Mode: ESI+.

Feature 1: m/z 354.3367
354.337: 100 C22H44NO2+ (precursor) / 337.310: 13 C22H41O2+ / 336.326: 33 / 336.285: 3 / 319.299: 32 C22H39O+ / 301.289: 14 C22H37+ / 146.948: 3 / 133.102: 4 C10H13+ / 125.133: 4 C9H17+ / 119.086: 3 C9H11+ / 111.117: 6 C8H15+ / 109.101: 5 C8H13+ / 107.086: 3 C8H11+ / 105.070: 3 C8H9+ / 97.101: 21 C7H13+ / 95.086: 30 C7H11+ / 93.070: 5 C7H9+ / 91.054: 3 C7H7+ / 85.101: 5 C6H13+ / 83.086: 25 C6H11+ / 81.070: 25 C6H9+ / 79.054: 5 C6H7+ / 71.086: 20 C5H11+ / 69.070: 32 C5H9+ / 67.055: 22 C5H7+ / 57.070: 21 C4H9+ / 55.055: 37 C4H7+ / 51.918: 3
-> Composition C22H44NO2+; not identified further. (p = 0.99). It comes off at 1213 s.

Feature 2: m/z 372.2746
372.275: 100 C20H38NO5+ (precursor) / 354.265: 67 C20H36NO4+ / 335.076: 4 / 306.989: 5 / 263.304: 4 / 116.127: 4 / 104.035: 5 C3H6NO3+ / 95.085: 4 C7H11+ / 74.024: 38 C2H4NO2+ / 60.045: 4 C2H6NO+
-> Likely formula C20H37NO5 ([M+H]+, ion C20H38NO5+). (p = 0.87). It comes off at 984 s.
Chance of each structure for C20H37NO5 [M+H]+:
CC1NC(CC(CC=O)CCCCCCCC(O)CC(=O)O)CCC1O, p=0.06
sphingofungin B2, CCCCCCCC=CCCCCC=CC(O)C(O)C(O)C(N)C(=O)O, p=0.05
not listed, p=0.89

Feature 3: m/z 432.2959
432.294: 5 C22H42NO7+ (precursor) / 414.281: 7 / 372.275: 100 C20H38NO5+ / 354.264: 63 C20H36NO4+ / 332.351: 5 / 123.148: 4 / 104.035: 8 C3H6NO3+ / 95.086: 4 / 91.055: 4 / 81.070: 7 C6H9+ / 74.024: 24 C2H4NO2+ / 60.045: 7 C2H6NO+
-> Likely formula C22H41NO7 ([M+H]+, ion C22H42NO7+). (p = 0.96). It comes off at 989 s.
Chance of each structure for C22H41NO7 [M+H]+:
Sphingofungin C, CCCCCCC(O)CCCCCCC=CC(OC(C)=O)C(O)C(O)C(N)C(=O)O, p=0.13
4-acetyloxy-2-amino-3,5,14-trihydroxyicos-6-enoic acid, CCCCCCC(O)CCCCCCC=CC(O)C(OC(C)=O)C(O)C(N)C(=O)O, p=0.05
not listed, p=0.82

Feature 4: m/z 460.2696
460.271: 17 C26H38NO6+ (precursor) / 415.212: 44 C24H31O6+ / 405.044: 2 / 370.019: 2 / 281.138: 6 C15H21O5+ / 135.080: 14 C9H11O+ / 119.086: 100 C9H11+ / 116.118: 1 / 107.086: 25 C8H11+ / 105.070: 2 / 91.054: 8 C7H7+ / 85.028: 1 / 83.049: 2 / 69.034: 5 C4H5O+ / 59.023: 1 / 57.034: 1 / 55.019: 1
-> Formula only (level 4): ion C26H38NO6+; adduct uncertain. It comes off at 1061 s.

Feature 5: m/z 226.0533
226.053: 100 C10H12NO3S+ (precursor) / 211.030: 10 C9H9NO3S+• / 196.007: 9 C8H6NO3S+ / 193.020: 37 C9H7NO2S+• / 165.025: 9 C8H7NOS+• / 164.017: 7 C8H6NOS+ / 161.970: 4 / 136.022: 8 C7H6NS+ / 117.980: 2 / 116.972: 2 / 106.141: 1 / 84.960: 2 / 83.086: 1 / 52.993: 1
-> Likely formula C10H11NO3S ([M+H]+, ion C10H12NO3S+). (p = 0.86). It comes off at 974 s.
Chance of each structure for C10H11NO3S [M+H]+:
COc1cc2nc(C)sc2c(O)c1OC (in silico), p=0.09
COc1cc2sc(C)nc2c(O)c1OC (in silico), p=0.04
not listed, p=0.87

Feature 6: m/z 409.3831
409.383: 100 C30H49+ (precursor) / 271.243: 3 C20H31+ / 259.242: 2 C19H31+ / 231.211: 4 C17H27+ / 219.211: 15 C16H27+ / 217.195: 5 C16H25+ / 205.195: 5 C15H25+ / 191.179: 12 C14H23+ / 177.164: 11 C13H21+ / 163.149: 4 C12H19+ / 149.133: 10 C11H17+ / 137.132: 5 C10H17+ / 135.118: 5 C10H15+ / 123.117: 9 C9H15+ / 121.101: 9 C9H13+ / 119.086: 3 C9H11+ / 109.101: 26 C8H13+ / 107.086: 15 C8H11+ / 95.086: 42 C7H11+ / 93.070: 10 C7H9+ / 91.054: 3 C7H7+ / 83.086: 3 C6H11+ / 81.070: 20 C6H9+ / 79.054: 3 C6H7+ / 69.070: 14 C5H9+ / 67.054: 3 C5H7+ / 55.055: 4 C4H7+ / 54.931: 2
-> Composition C30H49+; not identified further. (p = 1.00). It comes off at 1272 s.

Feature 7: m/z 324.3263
324.326: 100 C21H42NO+ (precursor) / 307.299: 20 C21H39O+ / 289.288: 9 / 287.238: 3 / 250.983: 3 / 111.081: 3 C7H11O+ / 100.076: 3 C5H10NO+ / 97.101: 4 C7H13+ / 95.086: 3 C7H11+ / 95.070: 3 / 83.086: 5 C6H11+ / 71.086: 3 C5H11+ / 69.070: 13 C5H9+ / 67.054: 4 C5H7+ / 57.070: 10 C4H9+ / 55.055: 16 C4H7+
-> Composition C21H42NO+; not identified further. (p = 0.99). It comes off at 1325 s.

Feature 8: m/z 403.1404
403.141: 33 C22H19N4O4+ (precursor) / 332.104: 3 C19H14N3O3+ / 286.099: 5 / 257.092: 100 C14H13N2O3+ / 229.096: 18 / 217.061: 4 C11H9N2O3+ / 199.087: 3 C12H11N2O+ / 185.108: 4 C12H13N2+ / 185.071: 4 C11H9N2O+ / 183.092: 37 C12H11N2+ / 169.076: 52 C11H9N2+ / 147.055: 18 C8H7N2O+ / 145.077: 3 C9H9N2+ / 118.929: 3 / 109.962: 2 / 59.090: 2
-> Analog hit: Tryptoquivaline Q | CC1(C)NC2N(C1=O)c1ccccc1C2(O)CC(C(=O)O)n1cnc2ccccc2c1=O | [M+H-H2O]+ | delta -14.0157 | -CH2. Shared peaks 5, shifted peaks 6. That gives C22H19N4O4+. The formula is firmer than the structure. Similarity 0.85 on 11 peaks. It comes off at 997 s.

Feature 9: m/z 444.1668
444.167: 7 C24H22N5O4+ (precursor) / 426.156: 37 C24H20N5O3+ / 383.134: 2 / 228.077: 29 C12H10N3O2+ / 212.081: 1 / 211.055: 2 / 199.087: 100 C12H11N2O+ / 173.071: 2 C10H9N2O+ / 171.092: 90 C11H11N2+ / 171.056: 2 C10H7N2O+ / 169.076: 7 C11H9N2+ / 156.068: 2 / 154.065: 11 C11H8N+ / 144.081: 24 C10H10N+ / 130.065: 9 C9H8N+ / 78.056: 1
-> BRD-K35234321-001-01-9, C24H21N5O4, [M+H]+, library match (level 2). SMILES CC1C(=O)N2c3ccccc3C3(O)CC4C(=O)NC(C)(c5nc6ccccc6c(=O)n54)N1C23. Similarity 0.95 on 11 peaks. It comes off at 988 s.

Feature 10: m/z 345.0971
345.098: 24 C18H17O7+ (precursor) / 313.071: 43 C17H13O6+ / 301.107: 100 C17H17O5+ / 298.047: 5 / 286.083: 9 / 285.076: 4 C16H13O5+ / 271.060: 29 C15H11O5+ / 270.053: 7 / 269.045: 7 / 257.081: 13 C15H13O4+ / 243.066: 17 / 242.057: 9 / 241.086: 3 / 241.049: 3 / 240.078: 3 / 227.070: 3 / 226.063: 3 / 215.070: 3 / 214.062: 5 / 213.055: 3 / 201.055: 3 / 197.060: 7 / 185.059: 3 / 173.060: 2
-> C18H16O7, [M+H]+: Trypacidin or an isomer (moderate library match). COC(=O)C1=CC(=O)C=C(OC)C12Oc1cc(C)cc(OC)c1C2=O. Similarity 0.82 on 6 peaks. It comes off at 1010 s.

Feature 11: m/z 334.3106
334.311: 100 C22H40NO+ (precursor) / 318.197: 6 / 317.285: 98 C22H37O+ / 308.232: 6 / 299.272: 8 / 151.148: 7 C11H19+ / 137.133: 5 C10H17+ / 123.117: 11 C9H15+ / 109.101: 13 C8H13+ / 97.880: 6 / 95.086: 51 C7H11+ / 93.070: 11 C7H9+ / 91.054: 8 C7H7+ / 81.070: 55 C6H9+ / 80.091: 5 / 79.054: 22 C6H7+ / 78.055: 7 / 69.070: 8 C5H9+ / 67.055: 85 C5H7+ / 55.055: 10 C4H7+ / 54.039: 4 / 53.963: 6
-> Composition C22H40NO+; not identified further. (p = 1.00). It comes off at 1130 s.

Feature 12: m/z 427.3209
427.321: 100 C28H43O3+ (precursor) / 409.310: 70 C28H41O2+ / 391.300: 18 C28H39O+ / 381.315: 8 C27H41O+ / 305.810: 4 / 285.184: 9 / 283.168: 5 / 158.885: 4 / 145.101: 7 C11H13+ / 131.086: 6 C10H11+ / 125.133: 16 C9H17+ / 119.086: 4 C9H11+ / 107.086: 6 C8H11+ / 105.070: 5 C8H9+ / 83.086: 17 C6H11+ / 81.070: 6 C6H9+ / 69.070: 88 C5H9+ / 67.054: 9 C5H7+ / 57.070: 22 C4H9+ / 55.055: 8 C4H7+ / 52.012: 5
-> Composition C28H43O3+; not identified further. (p = 1.00). It comes off at 1205 s.

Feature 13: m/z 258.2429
258.243: 100 C15H32NO2+ (precursor) / 240.233: 14 C15H30NO+ / 230.249: 37 C14H32NO+ / 213.084: 2 / 124.069: 2 / 72.045: 2 C3H6NO+ / 71.086: 2 C5H11+ / 57.070: 9 C4H9+
-> Likely formula C15H31NO2 ([M+H]+, ion C15H32NO2+). (p = 0.91). It comes off at 1106 s.
Chance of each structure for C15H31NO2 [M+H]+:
CCCCCCCCCCCCN(C=O)CCO (in silico), p=0.20
not listed, p=0.80

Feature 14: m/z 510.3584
510.360: 5 C32H48NO4+ (precursor) / 377.321: 100 C28H41+ / 159.117: 10 C12H15+ / 157.101: 22 C12H13+ / 142.078: 4 / 129.070: 1 / 121.101: 1 / 107.086: 5 C8H11+ / 105.070: 1 / 95.086: 1 / 93.070: 3 / 81.070: 3 / 69.070: 8 C5H9+ / 55.055: 2
-> Tentative composition C32H48NO4+. (p = 0.88). It comes off at 1043 s.

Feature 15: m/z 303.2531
285.243: 100 C17H33O3+ / 229.216: 5 C14H29O2+ / 211.206: 47 C14H27O+ / 193.196: 5 C14H25+ / 180.953: 3 / 123.117: 11 C9H15+ / 109.101: 12 C8H13+ / 97.101: 3 C7H13+ / 95.086: 23 C7H11+ / 92.056: 2 / 87.115: 3 / 85.101: 6 C6H13+ / 81.070: 6 C6H9+ / 71.086: 20 C5H11+ / 69.070: 5 C5H9+ / 67.054: 10 C5H7+ / 57.070: 32 C4H9+ / 55.055: 3 C4H7+
-> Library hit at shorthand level: MG 14:0 | C17H34O4 | [M+H]+. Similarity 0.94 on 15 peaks. It comes off at 1147 s.

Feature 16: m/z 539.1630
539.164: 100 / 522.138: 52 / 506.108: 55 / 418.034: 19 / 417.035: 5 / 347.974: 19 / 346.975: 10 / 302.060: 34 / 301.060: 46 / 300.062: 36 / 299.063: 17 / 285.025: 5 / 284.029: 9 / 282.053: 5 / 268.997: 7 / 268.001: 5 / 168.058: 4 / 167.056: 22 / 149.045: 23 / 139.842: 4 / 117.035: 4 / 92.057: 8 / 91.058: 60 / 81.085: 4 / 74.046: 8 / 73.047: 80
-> Unknown. It comes off at 1264 s.

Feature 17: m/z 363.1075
345.097: 100 C18H17O7+ / 313.069: 31 / 301.107: 65 C17H17O5+ / 286.085: 4 / 271.061: 33 C15H11O5+ / 270.053: 9 / 257.082: 21 C15H13O4+ / 243.065: 28 C14H11O4+ / 242.058: 5 / 164.985: 4 / 156.827: 3
-> Likely formula C18H18O8 ([M+H]+, ion C18H19O8+). (p = 0.97). It comes off at 1010 s.

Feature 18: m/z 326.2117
326.212: 54 C21H28NO2+ (precursor) / 309.185: 9 C21H25O2+ / 291.175: 6 C21H23O+ / 265.160: 5 / 247.148: 2 / 221.132: 5 / 207.117: 2 / 161.096: 75 C11H13O+ / 143.086: 19 C11H11+ / 133.101: 2 C10H13+ / 131.086: 100 C10H11+ / 128.062: 8 / 119.086: 34 C9H11+ / 117.070: 2 C9H9+ / 116.086: 1 / 116.062: 1 / 105.070: 25 C8H9+ / 91.054: 14 C7H7+ / 55.018: 1
-> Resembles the [M+H]+ spectrum of a known compound (Cc1ccc(CCCC(=O)c2ccc(CCC(C)(N)CO)n2C)cc1, m/z 343.2380); the precursor differs by -H3N. 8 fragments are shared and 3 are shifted. That gives C21H28NO2+. The formula is firmer than the structure. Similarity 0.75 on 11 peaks. It comes off at 1101 s.

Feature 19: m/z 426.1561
426.159: 26 C24H20N5O3+ (precursor) / 296.283: 3 / 228.077: 26 C12H10N3O2+ / 214.931: 3 / 199.087: 100 C12H11N2O+ / 171.092: 87 C11H11N2+ / 154.065: 14 C11H8N+ / 144.081: 18 C10H10N+ / 130.065: 11 C9H8N+ / 118.066: 3 / 62.969: 2
-> Composition C24H20N5O3+; not identified further. (p = 1.00). It comes off at 979 s.
Chance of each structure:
BRD-K35234321-001-01-9, CC1C(=O)N2c3ccccc3C3(O)CC4C(=O)NC(C)(c5nc6ccccc6c(=O)n54)N1C23 as [M+H-H2O]+, p=0.35
Fumiquinazoline, CC1NC2N(C1=O)c1ccccc1C21CC2C(=O)NC(C)(O1)c1nc3ccccc3c(=O)n12 as [M+H-H2O]+, p=0.13
O=C1NC2c3nc4ccccc4c(=O)n3C1CC21c2ccccc2N2C(=O)C3(CC3)NC21 as [M+H]+ (in silico), p=0.04
not listed, p=0.48

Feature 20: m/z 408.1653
345.097: 100 C18H17O7+ / 345.058: 9 / 313.071: 12 C17H13O6+ / 301.108: 10 C17H17O5+ / 271.060: 31 / 257.080: 7 C15H13O4+ / 243.065: 9 C14H11O4+ / 242.055: 6 / 236.782: 5 / 174.064: 5 / 54.029: 4
-> Composition C20H26NO8+; not identified further. (p = 0.98). It comes off at 966 s.

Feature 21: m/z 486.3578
486.359: 38 C30H48NO4+ (precursor) / 480.730: 2 / 441.300: 5 C28H41O4+ / 438.985: 2 / 428.761: 2 / 381.713: 2 / 333.244: 14 C21H33O3+ / 315.232: 100 C21H31O2+ / 230.026: 3 / 219.211: 3 / 149.133: 3 / 109.065: 4 / 107.086: 4 C8H11+ / 93.070: 11 C7H9+ / 81.070: 3 / 69.070: 15 C5H9+
-> Composition C30H48NO4+; not identified further. (p = 0.94). It comes off at 1240 s.

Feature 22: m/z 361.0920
361.092: 100 C18H17O8+ (precursor) / 358.244: 5 / 355.167: 5 / 343.083: 7 / 329.066: 55 C17H13O7+ / 317.103: 24 C17H17O6+ / 315.086: 6 / 302.079: 81 C16H14O6+• / 301.071: 55 C16H13O6+ / 287.056: 75 C15H11O6+ / 285.077: 24 C16H13O5+ / 273.076: 24 C15H13O5+ / 269.045: 9 C15H9O5+ / 259.061: 43 C14H11O5+ / 258.054: 32 C14H10O5+• / 244.037: 9 / 241.050: 10 C14H9O4+ / 216.042: 10 / 126.086: 5 / 113.048: 5 / 67.033: 5 / 65.092: 4 / 50.967: 4
-> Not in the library, but it fragments like Trypacidin (COC(=O)C1=CC(=O)C=C(OC)C12Oc1cc(C)cc(OC)c1C2=O) offset by +15.9949 = +O. (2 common, 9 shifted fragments) So [M+H]+ of C18H16O8. The scaffold is a hypothesis. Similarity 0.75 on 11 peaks. It comes off at 998 s.

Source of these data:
Organism: Camellia sinensis
MS platform: Thermo Q-Exactive Focus
Study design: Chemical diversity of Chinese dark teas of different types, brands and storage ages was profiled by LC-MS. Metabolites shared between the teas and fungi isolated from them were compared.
Sample metadata: material: dark tea leaves
Study: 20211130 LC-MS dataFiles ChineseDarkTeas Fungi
